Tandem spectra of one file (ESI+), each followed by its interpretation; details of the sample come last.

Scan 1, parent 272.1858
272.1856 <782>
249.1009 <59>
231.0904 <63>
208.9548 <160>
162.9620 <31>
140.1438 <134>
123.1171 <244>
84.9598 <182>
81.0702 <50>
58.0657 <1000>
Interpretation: Ion C14H26NO4+, likely [M+H]+ of C14H25NO4; structure open. Likely class: Fatty Acyls. Retention time: 2.3 min.
Candidates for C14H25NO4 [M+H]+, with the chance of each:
CC1(C)CC(OC(=O)CCCC(=O)O)CC(C)(C)N1 0.43
COC(=O)CCC(=O)OC1CC(C)(C)NC(C)(C)C1 0.24
CC(CC(=O)OC1CC(C)(C)NC(C)(C)C1)C(=O)O 0.10
none of these 0.23
Fragment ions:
272.1856: precursor
140.1438: C9H18N+
123.1171: C9H15+
81.0702: C6H9+
58.0657: C3H8N+

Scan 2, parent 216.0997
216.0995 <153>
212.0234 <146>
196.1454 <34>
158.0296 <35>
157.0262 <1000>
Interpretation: The ion is C11H15NNaO2+. This ion alone may not settle the call. Retention time: 0.7 min.
Fragment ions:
216.0995: precursor
157.0262: C8H6NaO2+

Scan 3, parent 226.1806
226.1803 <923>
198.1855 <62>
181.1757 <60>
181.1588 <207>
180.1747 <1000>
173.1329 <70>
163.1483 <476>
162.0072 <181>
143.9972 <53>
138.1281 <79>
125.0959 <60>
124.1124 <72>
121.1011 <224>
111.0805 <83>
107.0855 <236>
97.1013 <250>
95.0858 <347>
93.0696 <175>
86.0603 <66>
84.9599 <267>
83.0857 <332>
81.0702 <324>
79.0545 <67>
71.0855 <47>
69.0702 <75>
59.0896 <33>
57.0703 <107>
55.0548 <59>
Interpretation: The ion is C13H24NO2+. Retention time: 4.3 min.
Fragment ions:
226.1803: precursor
198.1855: C12H24NO+
181.1588: C12H21O+
180.1747: C12H22N+
173.1329: C13H17+
163.1483: C12H19+
138.1281: C9H16N+
125.0959: C8H13O+
124.1124: C8H14N+
121.1011: C9H13+
111.0805: C7H11O+
107.0855: C8H11+
97.1013: C7H13+
95.0858: C7H11+
93.0696: C7H9+
86.0603: C4H8NO+
83.0857: C6H11+
81.0702: C6H9+
79.0545: C6H7+
71.0855: C5H11+
69.0702: C5H9+
57.0703: C4H9+
55.0548: C4H7+

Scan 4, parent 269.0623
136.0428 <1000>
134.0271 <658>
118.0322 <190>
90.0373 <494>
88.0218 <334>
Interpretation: Level 2: Homocystine | C8H16N2O4S2 | [M+H]+ | NC(CCSSCCC(N)C(=O)O)C(=O)O. Compound class: Organic acids and derivatives > Carboxylic acids and derivatives. Retention time: 0.3 min.
Fragment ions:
136.0428: C4H10NO2S+ (*SCCC(N)C(=O)O)
134.0271: C4H8NO2S+ (*SCCC(N)C(=O)O)
118.0322: C4H8NOS+
90.0373: C3H8NS+
88.0218: C3H6NS+

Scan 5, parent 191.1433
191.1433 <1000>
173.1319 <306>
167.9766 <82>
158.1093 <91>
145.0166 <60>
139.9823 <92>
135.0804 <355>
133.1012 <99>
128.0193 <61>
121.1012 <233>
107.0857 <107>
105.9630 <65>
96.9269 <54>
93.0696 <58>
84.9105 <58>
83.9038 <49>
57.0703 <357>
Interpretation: The ion is C13H19O+. Retention time: 4.9 min.
Fragment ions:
191.1433: precursor
173.1319: C13H17+
158.1093: C12H14+•
135.0804: C9H11O+
133.1012: C10H13+
121.1012: C9H13+
107.0857: C8H11+
93.0696: C7H9+
57.0703: C4H9+

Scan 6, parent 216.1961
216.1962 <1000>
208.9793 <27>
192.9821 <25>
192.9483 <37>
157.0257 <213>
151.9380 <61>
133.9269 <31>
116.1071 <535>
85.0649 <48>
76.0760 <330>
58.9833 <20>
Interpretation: Ion C12H26NO2+, likely [M+H]+ of C12H25NO2; structure open. Retention time: 0.5 min.
Candidates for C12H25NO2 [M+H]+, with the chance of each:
1-(2-hydroxypropyl)-2,2,6,6-tetramethylpiperidin-4-ol, CC(O)CN1C(C)(C)CC(O)CC1(C)C 0.46
1-(2-methoxyethyl)-2,2,6,6-tetramethylpiperidin-4-ol, COCCN1C(C)(C)CC(O)CC1(C)C 0.04
1-(3-hydroxypropyl)-2,2,6,6-tetramethylpiperidin-4-ol, CC1(C)CC(O)CC(C)(C)N1CCCO (in silico) 0.04
2,2,6,6-tetramethyl-1-propan-2-yloxypiperidin-4-ol, CC(C)ON1C(C)(C)CC(O)CC1(C)C 0.03
none of these 0.43
Fragment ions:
216.1962: precursor
116.1071: C6H14NO+
85.0649: C5H9O+
76.0760: C3H10NO+

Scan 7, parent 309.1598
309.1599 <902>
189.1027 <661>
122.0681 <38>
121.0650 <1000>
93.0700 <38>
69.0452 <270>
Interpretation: Ion C19H21N2O2+, likely [M+H]+ of C19H20N2O2; structure open. Retention time: 2.5 min.
Fragment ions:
309.1599: precursor
189.1027: C11H13N2O+
121.0650: C8H9O+
69.0452: C3H5N2+

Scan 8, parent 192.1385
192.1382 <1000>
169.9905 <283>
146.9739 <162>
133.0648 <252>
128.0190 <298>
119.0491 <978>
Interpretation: The ion is C12H18NO+. Likely class: Benzene and substituted derivatives. Retention time: 4.5 min.
Fragment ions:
192.1382: precursor
133.0648: C9H9O+
119.0491: C8H7O+

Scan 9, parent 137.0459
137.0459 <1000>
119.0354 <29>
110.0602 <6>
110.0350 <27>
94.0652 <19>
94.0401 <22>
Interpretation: The ion is C5H5N4O+. Possibly formed in the source. Retention time: 0.3 min.
Fragment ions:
137.0459: precursor
119.0354: C5H3N4+
110.0350: C4H4N3O+
94.0401: C4H4N3+

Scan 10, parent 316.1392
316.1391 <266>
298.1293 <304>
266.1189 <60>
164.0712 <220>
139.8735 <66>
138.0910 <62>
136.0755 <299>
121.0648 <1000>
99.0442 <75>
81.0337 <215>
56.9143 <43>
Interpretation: Ion formula probably C14H22NO7+. Retention time: 0.7 min.
Candidates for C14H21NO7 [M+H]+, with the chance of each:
O=C(NCCc1ccc(O)cc1)C(O)C(O)C(O)C(O)CO 0.20
none of these 0.80
Fragment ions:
316.1391: precursor
298.1293: C14H20NO6+
164.0712: C9H10NO2+
138.0910: C8H12NO+
136.0755: C8H10NO+
121.0648: C8H9O+
99.0442: C5H7O2+
81.0337: C5H5O+

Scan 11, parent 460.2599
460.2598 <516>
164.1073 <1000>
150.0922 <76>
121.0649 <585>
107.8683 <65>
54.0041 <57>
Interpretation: The ion is C28H34N3O3+. Retention time: 3.5 min.
Fragment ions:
460.2598: precursor
164.1073: C10H14NO+
150.0922: C9H12NO+
121.0649: C8H9O+

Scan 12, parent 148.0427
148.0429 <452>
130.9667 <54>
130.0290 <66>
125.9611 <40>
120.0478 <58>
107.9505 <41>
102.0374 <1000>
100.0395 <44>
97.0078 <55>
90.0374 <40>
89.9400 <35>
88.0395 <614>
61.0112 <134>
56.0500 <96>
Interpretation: The ion is C5H10NO2S+. Likely class: Carboxylic acids and derivatives. Retention time: 0.3 min.
Fragment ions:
148.0429: precursor
120.0478: C4H10NOS+
102.0374: C4H8NS+
100.0395: C4H6NO2+
90.0374: C3H8NS+
88.0395: C3H6NO2+
61.0112: C2H5S+
56.0500: C3H6N+

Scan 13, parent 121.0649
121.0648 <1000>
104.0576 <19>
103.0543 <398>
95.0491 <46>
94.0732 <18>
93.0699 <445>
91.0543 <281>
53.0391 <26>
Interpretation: The ion is C8H9O+. Retention time: 0.4 min.
Fragment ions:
121.0648: precursor
103.0543: C8H7+
95.0491: C6H7O+
93.0699: C7H9+
91.0543: C7H7+
53.0391: C4H5+

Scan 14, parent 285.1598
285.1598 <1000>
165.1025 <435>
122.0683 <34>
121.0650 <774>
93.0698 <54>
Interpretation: The ion is C17H21N2O2+. Retention time: 2.4 min.
Fragment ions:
285.1598: precursor
165.1025: C9H13N2O+
121.0650: C8H9O+
93.0698: C7H9+

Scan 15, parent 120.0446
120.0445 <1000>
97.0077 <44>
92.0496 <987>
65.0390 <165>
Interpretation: The ion is C7H6NO+. Retention time: 1.9 min.
Fragment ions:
120.0445: precursor
92.0496: C6H6N+
65.0390: C5H5+

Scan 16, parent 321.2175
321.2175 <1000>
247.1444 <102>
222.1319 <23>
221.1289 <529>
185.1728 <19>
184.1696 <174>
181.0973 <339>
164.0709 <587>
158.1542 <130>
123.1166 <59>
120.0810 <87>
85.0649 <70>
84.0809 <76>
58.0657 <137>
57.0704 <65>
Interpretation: Formula C18H28N2O3 ([M+H]+), rings plus double bonds: 6. No structure assigned. Retention time: 2.0 min.
Fragment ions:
321.2175: precursor
247.1444: C14H19N2O2+
221.1289: C12H17N2O2+
184.1696: C11H22NO+
181.0973: C9H13N2O2+
164.0709: C9H10NO2+
158.1542: C9H20NO+
123.1166: C9H15+
120.0810: C8H10N+
85.0649: C5H9O+
84.0809: C5H10N+
58.0657: C3H8N+
57.0704: C4H9+

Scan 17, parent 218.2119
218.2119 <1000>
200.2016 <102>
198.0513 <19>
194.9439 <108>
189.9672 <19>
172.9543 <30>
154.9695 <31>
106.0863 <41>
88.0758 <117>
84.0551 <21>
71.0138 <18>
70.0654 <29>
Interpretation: The ion is C12H28NO2+. Retention time: 3.3 min.
Fragment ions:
218.2119: precursor
200.2016: C12H26NO+

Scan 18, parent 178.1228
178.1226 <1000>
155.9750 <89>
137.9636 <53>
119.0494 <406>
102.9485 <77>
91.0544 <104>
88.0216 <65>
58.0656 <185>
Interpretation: The ion is C11H16NO+. Retention time: 2.0 min.
Candidates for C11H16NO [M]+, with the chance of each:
trimethyl(phenacyl)azanium, C[N+](C)(C)CC(=O)c1ccccc1 0.23
(3-formylphenyl)methyl-trimethylazanium, C[N+](C)(C)Cc1cccc(C=O)c1 0.18
(2-formylphenyl)methyl-trimethylazanium, C[N+](C)(C)Cc1ccccc1C=O 0.17
(4-formylphenyl)methyl-trimethylazanium, C[N+](C)(C)Cc1ccc(C=O)cc1 0.04
none of these 0.38
Fragment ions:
178.1226: precursor
119.0494: C8H7O+
91.0544: C7H7+
58.0656: C3H8N+

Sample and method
MS platform: Q Exactive
Material: Sigma chemical standard mixture
Run type: standard
Method: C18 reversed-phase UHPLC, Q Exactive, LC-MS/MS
Dataset: ONR - Primary - Standards
